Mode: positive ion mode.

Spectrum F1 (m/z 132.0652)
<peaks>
mz:42.0346 ab:47 (C2H4N+),
mz:45.0340 ab:100 (C2H5O+),
mz:56.0493 ab:73 (C3H6N+),
mz:60.0447 ab:19 (C2H6NO+),
mz:62.9291 ab:49,
mz:68.0487 ab:10 (C4H6N+),
mz:86.0966 ab:11,
mz:88.0389 ab:10 (C3H6NO2+),
mz:103.9547 ab:16,
mz:117.0556 ab:14
</peaks>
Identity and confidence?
Composition C5H10NO3+; not identified further. (p = 0.95). Retention time: 53.3 min.

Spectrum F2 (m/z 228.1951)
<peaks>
mz:43.0180 ab:30 (C2H3O+),
mz:67.0538 ab:29 (C5H7+),
mz:83.0852 ab:15 (C6H11+),
mz:93.0686 ab:22,
mz:95.0851 ab:100 (C7H11+),
mz:97.1002 ab:32 (C7H13+),
mz:100.0744 ab:7,
mz:109.1003 ab:23 (C8H13+),
mz:147.1154 ab:14
</peaks>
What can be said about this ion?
Composition C13H26NO2+; not identified further. (p = 0.99). Retention time: 53.4 min.

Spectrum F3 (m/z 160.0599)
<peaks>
mz:42.0344 ab:33 (C2H4N+),
mz:45.0344 ab:23,
mz:56.0500 ab:100 (C3H6N+),
mz:60.0447 ab:33 (C2H6NO+),
mz:74.0603 ab:41 (C3H8NO+),
mz:86.0601 ab:76 (C4H8NO+),
mz:88.0397 ab:10 (C3H6NO2+),
mz:102.0556 ab:11 (C4H8NO2+),
mz:114.0552 ab:22 (C5H8NO2+),
mz:132.0650 ab:22 (C5H10NO3+)
</peaks>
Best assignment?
Composition C6H10NO4+; not identified further. Likely class: Carboxylic acids and derivatives. (p = 0.99). Retention time: 58.4 min.

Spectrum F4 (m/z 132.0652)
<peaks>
mz:42.0344 ab:85 (C2H4N+),
mz:45.0340 ab:75 (C2H5O+),
mz:56.0498 ab:100 (C3H6N+),
mz:60.0447 ab:6 (C2H6NO+),
mz:62.9292 ab:78,
mz:70.0639 ab:8,
mz:73.0527 ab:7,
mz:74.0601 ab:70 (C3H8NO+),
mz:103.9563 ab:18,
mz:132.0627 ab:8
</peaks>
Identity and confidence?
Composition C5H10NO3+; not identified further. (p = 0.95) May be an in-source fragment of F3. Retention time: 58.5 min.

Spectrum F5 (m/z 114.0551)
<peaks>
mz:44.0508 ab:10,
mz:56.0499 ab:100 (C3H6N+),
mz:86.0592 ab:14 (C4H8NO+)
</peaks>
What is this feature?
Composition C5H8NO2+; not identified further. May be an in-source fragment. (p = 0.91). Retention time: 58.5 min.

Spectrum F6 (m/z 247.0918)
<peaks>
mz:45.0324 ab:5,
mz:74.0606 ab:5 (C3H8NO+),
mz:86.0601 ab:21 (C4H8NO+),
mz:88.0396 ab:17 (C3H6NO2+),
mz:99.0891 ab:7,
mz:102.0529 ab:8,
mz:114.0548 ab:30 (C5H8NO2+),
mz:124.0862 ab:7,
mz:132.0652 ab:100 (C5H10NO3+),
mz:160.0602 ab:68 (C6H10NO4+)
</peaks>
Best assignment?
Composition C9H15N2O6+; not identified further. Likely class: Carboxylic acids and derivatives. (p = 1.00). Retention time: 58.5 min.
Structure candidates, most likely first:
O=C(O)CN(CO)CCN(CC(=O)O)CC(=O)O as [M+H-H2O]+ (17%)
C=[N+](CCN(CC(=O)O)CC(=O)O)CC(=O)O as [M]+ (6%)
none of these (77%)

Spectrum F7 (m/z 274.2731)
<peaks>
mz:62.0595 ab:3 (C2H8NO+),
mz:71.0845 ab:9 (C5H11+),
mz:86.0563 ab:3,
mz:88.0757 ab:24 (C4H10NO+),
mz:89.0821 ab:4,
mz:102.0927 ab:12,
mz:106.0855 ab:8 (C4H12NO2+),
mz:183.0993 ab:4,
mz:256.2525 ab:5,
mz:274.2731 ab:100 (C16H36NO2+ precursor)
</peaks>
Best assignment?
Composition C16H36NO2+; not identified further. (p = 0.99). Retention time: 59.5 min.
Structure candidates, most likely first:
Palmitic acid, CCCCCCCCCCCCCCCC(=O)O as [M+NH4]+ (30%)
Lauryldiethanolamine, CCCCCCCCCCCCN(CCO)CCO as [M+H]+ (30%)
none of these (40%)

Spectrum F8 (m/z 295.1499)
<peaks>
mz:70.0648 ab:93 (C4H8N+),
mz:114.0531 ab:22,
mz:116.0702 ab:100 (C5H10NO2+),
mz:144.0655 ab:28 (C6H10NO3+),
mz:164.0909 ab:14 (C6H14NO4+),
mz:198.1078 ab:16,
mz:211.1049 ab:59,
mz:242.1007 ab:22 (C11H16NO5+),
mz:259.1255 ab:40,
mz:295.1475 ab:15 (C11H23N2O7+ precursor)
</peaks>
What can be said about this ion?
Likely formula C11H22N2O7 ([M+H]+, ion C11H23N2O7+). Likely class: Carboxylic acids and derivatives. (p = 0.94). Retention time: 59.9 min.
Structure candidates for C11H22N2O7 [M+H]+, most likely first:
NCCCC(NCC(=O)C(O)C(O)C(O)CO)C(=O)O (15%)
NC(CCCNCC(=O)C(O)C(O)C(O)CO)C(=O)O (in silico) (12%)
NC(CCCNCC1(O)OCC(O)C(O)C1O)C(=O)O (4%)
none of these (69%)

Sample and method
Source: Homo sapiens
Mass spectrometer: 6545 Q-TOF LC/MS
Study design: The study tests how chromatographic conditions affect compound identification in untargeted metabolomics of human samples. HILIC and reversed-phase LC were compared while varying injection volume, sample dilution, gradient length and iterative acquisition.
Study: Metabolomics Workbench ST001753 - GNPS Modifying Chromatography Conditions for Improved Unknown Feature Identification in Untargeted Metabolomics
Keywords: GNPS
